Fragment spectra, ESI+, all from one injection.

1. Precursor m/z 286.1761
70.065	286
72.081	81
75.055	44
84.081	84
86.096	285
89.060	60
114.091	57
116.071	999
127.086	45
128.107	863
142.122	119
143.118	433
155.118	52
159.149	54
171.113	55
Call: Likely formula C13H23N3O4 ([M+H]+, ion C13H24N3O4+). Class: Carboxylic acids and derivatives. Confidence 0.96. Retention 1.4 min.
Peak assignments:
m/z 171.113 C8H15N2O2+
m/z 159.149 C8H19N2O+
m/z 155.118 C8H15N2O+
m/z 143.118 C7H15N2O+
m/z 142.122 C8H16NO+
m/z 128.107 C7H14NO+
m/z 127.086 C6H11N2O+
m/z 116.071 C5H10NO2+
m/z 114.091 C6H12NO+
m/z 89.060 C4H9O2+
m/z 86.096 C5H12N+
m/z 84.081 C5H10N+
m/z 75.055 C2H7N2O+
m/z 72.081 C4H10N+
m/z 70.065 C4H8N+

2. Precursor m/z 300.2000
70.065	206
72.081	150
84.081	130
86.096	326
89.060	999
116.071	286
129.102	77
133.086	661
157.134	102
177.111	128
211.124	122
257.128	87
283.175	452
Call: The ion is C12H30NO7+. Class: Organooxygen compounds. Confidence 1.00. Retention 1.4 min.
Peak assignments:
m/z 283.175 C12H27O7+ (NH3 lost)
m/z 133.086 C6H13O3+
m/z 89.060 C4H9O2+

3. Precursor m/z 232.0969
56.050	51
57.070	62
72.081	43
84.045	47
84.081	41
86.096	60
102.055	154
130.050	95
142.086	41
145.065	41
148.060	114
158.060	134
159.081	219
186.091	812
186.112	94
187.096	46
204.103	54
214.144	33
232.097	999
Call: The ion is C13H14NO3+. Confidence 0.99. Retention 1.4 min.
Peak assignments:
m/z 232.097 C13H14NO3+ (precursor)
m/z 204.103 C12H14NO2+ (CO lost)
m/z 186.091 C12H12NO+ (CH2O2 lost)
m/z 159.081 C11H11O+ (C2H3NO2 lost)
m/z 158.060 C10H8NO+ (C3H6O2 lost)
m/z 145.065 C10H9O+ (C3H5NO2 lost)
m/z 130.050 C5H8NO3+
m/z 102.055 C4H8NO2+
m/z 84.081 C5H10N+
m/z 84.045 C4H6NO+
m/z 57.070 C4H9+
m/z 56.050 C3H6N+

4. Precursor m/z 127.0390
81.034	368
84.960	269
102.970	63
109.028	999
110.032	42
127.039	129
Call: The ion is C6H7O3+. Confidence 1.00. Retention 1.4 min.
Peak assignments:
m/z 127.039 C6H7O3+ (precursor)
m/z 109.028 C6H5O2+ (H2O lost)
m/z 81.034 C5H5O+ (CH2O2 lost)

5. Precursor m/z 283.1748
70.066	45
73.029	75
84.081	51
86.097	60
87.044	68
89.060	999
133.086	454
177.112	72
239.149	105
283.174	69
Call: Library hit: Hexaethylene glycol; C12H26O7; [M+H]+; OCCOCCOCCOCCOCCOCCO. Belongs to Organic oxygen compounds / Organooxygen compounds. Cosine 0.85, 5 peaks. Retention 1.5 min.
Peak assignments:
m/z 283.174 C12H27O7+ (precursor)
m/z 239.149 C10H23O6+ (C2H4O lost)
m/z 177.112 C8H17O4+ (piece *CCOCCOCCOCCO)
m/z 133.086 C6H13O3+ (piece *CCOCCOCCO)
m/z 89.060 C4H9O2+ (piece *CCOCCO)
m/z 87.044 C4H7O2+

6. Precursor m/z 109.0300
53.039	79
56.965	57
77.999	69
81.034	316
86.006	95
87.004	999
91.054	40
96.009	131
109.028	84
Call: Unassigned. Retention 1.5 min.

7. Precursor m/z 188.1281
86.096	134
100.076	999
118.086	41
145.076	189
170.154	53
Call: Likely formula C9H17NO3 ([M+H]+, ion C9H18NO3+). Confidence 0.93. Retention 1.6 min.
Peak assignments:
m/z 118.086 C5H12NO2+ (C4H6O lost)
m/z 100.076 C5H10NO+ (C4H8O2 lost)
m/z 86.096 C5H12N+

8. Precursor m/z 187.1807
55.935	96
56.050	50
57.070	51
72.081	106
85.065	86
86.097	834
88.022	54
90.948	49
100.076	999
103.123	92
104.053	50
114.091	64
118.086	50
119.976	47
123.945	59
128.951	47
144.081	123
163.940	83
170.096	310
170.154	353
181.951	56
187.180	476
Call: Likely formula C10H22N2O ([M+H]+, ion C10H23N2O+). Confidence 0.98. Retention 1.6 min.
Peak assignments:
m/z 187.180 C10H23N2O+ (precursor)
m/z 170.154 C10H20NO+ (NH3 lost)
m/z 114.091 C6H12NO+ (C4H11N lost)
m/z 103.123 C5H15N2+ (C5H8O lost)
m/z 100.076 C5H10NO+ (C5H13N lost)
m/z 86.097 C5H12N+
m/z 85.065 C5H9O+
m/z 72.081 C4H10N+
m/z 57.070 C4H9+
m/z 56.050 C3H6N+

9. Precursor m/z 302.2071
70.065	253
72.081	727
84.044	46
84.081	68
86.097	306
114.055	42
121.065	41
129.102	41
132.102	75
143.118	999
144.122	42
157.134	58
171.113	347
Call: Likely formula C14H27N3O4 ([M+H]+, ion C14H28N3O4+). Confidence 0.99. Retention 1.6 min.
Ranked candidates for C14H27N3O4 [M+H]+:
18% Ala-Val-Ile, CCC(C)C(NC(=O)C(NC(=O)C(C)N)C(C)C)C(=O)O
12% Ala-Val-Leu, CC(C)CC(NC(=O)C(NC(=O)C(C)N)C(C)C)C(=O)O
70% other
Peak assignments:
m/z 171.113 C8H15N2O2+
m/z 157.134 C8H17N2O+
m/z 143.118 C7H15N2O+
m/z 132.102 C6H14NO2+
m/z 129.102 C6H13N2O+
m/z 121.065 C8H9O+
m/z 114.055 C5H8NO2+
m/z 86.097 C5H12N+
m/z 84.081 C5H10N+
m/z 84.044 C4H6NO+
m/z 72.081 C4H10N+
m/z 70.065 C4H8N+

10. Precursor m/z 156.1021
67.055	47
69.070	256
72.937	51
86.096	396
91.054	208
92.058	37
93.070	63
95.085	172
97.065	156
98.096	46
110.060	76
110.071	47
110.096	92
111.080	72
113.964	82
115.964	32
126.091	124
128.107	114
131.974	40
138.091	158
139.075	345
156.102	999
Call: The ion is C8H14NO2+. Confidence 0.98. Retention 1.7 min.
Peak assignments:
m/z 156.102 C8H14NO2+ (precursor)
m/z 139.075 C8H11O2+ (NH3 lost)
m/z 138.091 C8H12NO+ (H2O lost)
m/z 128.107 C7H14NO+ (CO lost)
m/z 126.091 C7H12NO+ (CH2O lost)
m/z 111.080 C7H11O+ (CH3NO lost)
m/z 110.096 C7H12N+ (CH2O2 lost)
m/z 110.060 C6H8NO+ (C2H6O lost)
m/z 98.096 C6H12N+ (C2H2O2 lost)
m/z 97.065 C6H9O+ (C2H5NO lost)
m/z 95.085 C7H11+ (CH3NO2 lost)
m/z 93.070 C7H9+ (CH5NO2 lost)
m/z 91.054 C7H7+ (CH7NO2 lost)
m/z 86.096 C5H12N+ (C3H2O2 lost)
m/z 69.070 C5H9+ (C3H5NO2 lost)
m/z 67.055 C5H7+ (C3H7NO2 lost)

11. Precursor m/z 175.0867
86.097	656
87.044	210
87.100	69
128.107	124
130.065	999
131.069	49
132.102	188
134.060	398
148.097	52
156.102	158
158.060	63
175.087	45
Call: The ion is C10H11N2O+. Class: Indoles and derivatives. Confidence 1.00. Retention 1.9 min.
Peak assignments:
m/z 175.087 C10H11N2O+ (precursor)
m/z 158.060 C10H8NO+ (NH3 lost)
m/z 134.060 C8H8NO+ (C2H3N lost)
m/z 130.065 C9H8N+ (CH3NO lost)

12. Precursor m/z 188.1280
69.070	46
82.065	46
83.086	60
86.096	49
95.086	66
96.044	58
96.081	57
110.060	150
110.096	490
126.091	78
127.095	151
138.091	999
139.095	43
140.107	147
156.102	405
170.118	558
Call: Likely formula C9H17NO3 ([M+H]+, ion C9H18NO3+). Confidence 0.99. Retention 2.0 min.
Peak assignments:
m/z 170.118 C9H16NO2+ (H2O lost)
m/z 156.102 C8H14NO2+ (CH4O lost)
m/z 140.107 C8H14NO+ (CH4O2 lost)
m/z 138.091 C8H12NO+ (CH6O2 lost)
m/z 126.091 C7H12NO+ (C2H6O2 lost)
m/z 110.096 C7H12N+ (C2H6O3 lost)
m/z 110.060 C6H8NO+ (C3H10O2 lost)
m/z 96.081 C6H10N+ (C3H8O3 lost)
m/z 96.044 C5H6NO+ (C4H12O2 lost)
m/z 95.086 C7H11+ (C2H7NO3 lost)
m/z 86.096 C5H12N+
m/z 83.086 C6H11+
m/z 82.065 C5H8N+
m/z 69.070 C5H9+

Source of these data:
Source given for the study: environmental samples
Instrument: Q Exactive
Preparation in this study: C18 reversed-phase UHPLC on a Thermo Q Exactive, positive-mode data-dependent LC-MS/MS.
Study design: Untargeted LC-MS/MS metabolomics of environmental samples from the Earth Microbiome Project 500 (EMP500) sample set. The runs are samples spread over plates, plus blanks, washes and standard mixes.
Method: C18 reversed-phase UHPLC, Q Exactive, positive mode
Data set: EMP 500 Metabolomics
Accession: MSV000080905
